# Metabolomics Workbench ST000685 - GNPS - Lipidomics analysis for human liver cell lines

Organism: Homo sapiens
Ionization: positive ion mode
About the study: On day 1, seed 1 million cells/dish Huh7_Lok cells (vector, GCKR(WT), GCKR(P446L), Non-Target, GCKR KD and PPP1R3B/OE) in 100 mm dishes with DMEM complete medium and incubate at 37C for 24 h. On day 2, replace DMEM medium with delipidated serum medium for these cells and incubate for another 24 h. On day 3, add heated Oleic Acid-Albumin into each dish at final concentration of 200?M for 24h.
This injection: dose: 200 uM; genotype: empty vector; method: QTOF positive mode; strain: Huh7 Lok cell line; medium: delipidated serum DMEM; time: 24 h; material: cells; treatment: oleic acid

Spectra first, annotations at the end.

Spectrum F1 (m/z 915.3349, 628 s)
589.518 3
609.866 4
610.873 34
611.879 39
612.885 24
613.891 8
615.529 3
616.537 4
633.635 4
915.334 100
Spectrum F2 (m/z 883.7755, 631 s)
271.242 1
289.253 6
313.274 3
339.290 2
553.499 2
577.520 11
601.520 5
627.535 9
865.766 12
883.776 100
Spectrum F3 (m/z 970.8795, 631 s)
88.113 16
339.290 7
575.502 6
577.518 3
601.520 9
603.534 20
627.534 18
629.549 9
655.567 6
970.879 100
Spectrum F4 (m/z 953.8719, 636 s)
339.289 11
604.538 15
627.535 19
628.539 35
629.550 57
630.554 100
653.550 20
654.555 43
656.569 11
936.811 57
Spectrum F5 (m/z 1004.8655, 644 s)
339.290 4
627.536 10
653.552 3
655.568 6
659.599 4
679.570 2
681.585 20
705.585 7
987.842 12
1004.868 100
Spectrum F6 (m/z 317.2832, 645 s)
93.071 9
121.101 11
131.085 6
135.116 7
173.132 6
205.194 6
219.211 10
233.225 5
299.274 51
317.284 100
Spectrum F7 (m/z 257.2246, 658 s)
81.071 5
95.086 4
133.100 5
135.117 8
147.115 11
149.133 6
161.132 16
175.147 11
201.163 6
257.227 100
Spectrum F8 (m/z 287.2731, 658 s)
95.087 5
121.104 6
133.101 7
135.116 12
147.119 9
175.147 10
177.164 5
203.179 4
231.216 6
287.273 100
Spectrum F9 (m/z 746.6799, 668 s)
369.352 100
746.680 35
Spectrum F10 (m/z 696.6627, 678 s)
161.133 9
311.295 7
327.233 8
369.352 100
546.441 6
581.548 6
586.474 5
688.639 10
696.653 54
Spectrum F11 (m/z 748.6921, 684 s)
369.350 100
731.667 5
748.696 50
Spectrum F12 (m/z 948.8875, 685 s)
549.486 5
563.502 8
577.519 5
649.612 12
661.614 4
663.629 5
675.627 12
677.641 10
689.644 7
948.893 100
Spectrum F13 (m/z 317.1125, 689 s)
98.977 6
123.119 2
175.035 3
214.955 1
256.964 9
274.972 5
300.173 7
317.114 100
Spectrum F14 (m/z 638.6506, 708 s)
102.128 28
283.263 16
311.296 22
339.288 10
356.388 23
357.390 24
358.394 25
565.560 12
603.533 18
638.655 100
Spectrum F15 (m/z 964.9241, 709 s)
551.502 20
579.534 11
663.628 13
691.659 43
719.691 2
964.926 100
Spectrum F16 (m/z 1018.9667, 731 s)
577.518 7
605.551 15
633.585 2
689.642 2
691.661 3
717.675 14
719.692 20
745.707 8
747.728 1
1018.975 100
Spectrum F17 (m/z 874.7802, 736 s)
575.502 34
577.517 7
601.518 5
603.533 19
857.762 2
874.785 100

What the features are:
F1 (915.3349): No annotation.
F2 (883.7755): Likely formula C57H102O6 ([M+H]+, ion C57H103O6+).
Peaks: 883.776 = C57H103O6+ precursor; 865.766 = C57H101O5+ (H2O lost); 627.535 = C41H71O4+; 601.520 = C39H69O4+; 577.520 = C37H69O4+; 553.499 = C38H65O2+; 339.290 = C21H39O3+; 313.274 = C19H37O3+; 289.253 = C20H33O+; 271.242 = C20H31+
F3 (970.8795): The ion is C62H116NO6+.
Peaks: 970.879 = C62H116NO6+ precursor; 655.567 = C43H75O4+; 629.549 = C41H73O4+; 627.534 = C41H71O4+; 603.534 = C39H71O4+; 601.520 = C39H69O4+; 577.518 = C37H69O4+; 575.502 = C37H67O4+; 339.290 = C21H39O3+
F4 (953.8719): Not annotated.
F5 (1004.8655): [M+NH4]+ of TG 62:8, C65H110O6 (rule-based lipid annotation).
Peaks: 1004.868 = C65H114NO6+ precursor; 987.842 = C65H111O6+ (NH3 lost); 705.585 = C47H77O4+; 681.585 = C45H77O4+; 679.570 = C45H75O4+; 659.599 = C43H79O4+; 655.568 = C43H75O4+; 653.552 = C43H73O4+; 627.536 = C41H71O4+; 339.290 = C21H39O3+
F6 (317.2832): The ion is C22H37O+.
Peaks: 317.284 = C22H37O+ precursor; 299.274 = C22H35+ (H2O lost); 233.225 = C17H29+ (C5H8O lost); 219.211 = C16H27+ (C6H10O lost); 205.194 = C15H25+; 173.132 = C13H17+; 135.116 = C10H15+; 131.085 = C10H11+; 121.101 = C9H13+; 93.071 = C7H9+
F7 (257.2246): The ion is C19H29+.
Peaks: 257.227 = C19H29+ precursor; 201.163 = C15H21+ (C4H8 lost); 175.147 = C13H19+ (C6H10 lost); 161.132 = C12H17+ (C7H12 lost); 149.133 = C11H17+; 147.115 = C11H15+; 135.117 = C10H15+; 133.100 = C10H13+; 95.086 = C7H11+; 81.071 = C6H9+
Structure candidates, most likely first: Androstane-3,17-diol, CC12CCC3C(CCC4CC(O)CCC43C)C1CCC2O as [M+H-2H2O]+ 0.17; CC12CCCC1C1CC=C3CC(O)CCC3(C)C1CC2 as [M+H-H2O]+ 0.09; CC12CCCC=C1CCC1C2CCC2(C)C(O)CCC12 as [M+H-H2O]+ 0.09; something else 0.65
F8 (287.2731): The ion is C21H35+.
Peaks: 287.273 = C21H35+ precursor; 203.179 = C15H23+ (C6H12 lost); 177.164 = C13H21+; 175.147 = C13H19+; 135.116 = C10H15+; 133.101 = C10H13+
F9 (746.6799): CE 24:4, C51H84O2, [M+NH4]+; cholesteryl ester by its class-specific fragments. Double-bond position and branching are not determined.
Peaks: 746.680 = C51H88NO2+ precursor; 369.352 = C27H45+
F10 (696.6627): Level 3: CE 20:1 | C47H82O2 | [M+NH4]+.
Peaks: 369.352 = C27H45+; 327.233 = C22H31O2+; 311.295 = C20H39O2+; 161.133 = C12H17+
F11 (748.6921): Fragments are those of a cholesteryl ester. Mass fits CE 24:3, C51H86O2, as [M+NH4]+. The chain is known only by its carbons and double bonds.
Peaks: 748.696 = C51H90NO2+ precursor; 731.667 = C51H87O2+ (NH3 lost); 369.350 = C27H45+
F12 (948.8875): Ion formula probably C60H118NO6+.
Peaks: 948.893 = C60H118NO6+ precursor; 689.644 = C45H85O4+; 677.641 = C44H85O4+; 675.627 = C44H83O4+; 663.629 = C43H83O4+; 661.614 = C43H81O4+; 649.612 = C42H81O4+; 577.519 = C37H69O4+; 563.502 = C36H67O4+; 549.486 = C35H65O4+
F13 (317.1125): No confident match or formula.
F14 (638.6506): No annotation.
F15 (964.9241): Lipid: TG 58:0 (C61H118O6, [M+NH4]+). Sum composition; the individual chains are not resolved.
Peaks: 964.926 = C61H122NO6+ precursor; 719.691 = C47H91O4+; 691.659 = C45H87O4+; 663.628 = C43H83O4+; 579.534 = C37H71O4+; 551.502 = C35H67O4+
F16 (1018.9667): Ion formula probably C65H128NO6+.
Peaks: 1018.975 = C65H128NO6+ precursor; 747.728 = C49H95O4+; 745.707 = C49H93O4+; 719.692 = C47H91O4+; 717.675 = C47H89O4+; 691.661 = C45H87O4+; 689.642 = C45H85O4+; 633.585 = C41H77O4+; 605.551 = C39H73O4+; 577.518 = C37H69O4+
F17 (874.7802): Likely formula C55H100O6 ([M+NH4]+, ion C55H104NO6+). Likely class: Glycerolipids.
Peaks: 874.785 = C55H104NO6+ precursor; 857.762 = C55H101O6+ (NH3 lost); 603.533 = C39H71O4+; 601.518 = C39H69O4+; 577.517 = C37H69O4+; 575.502 = C37H67O4+
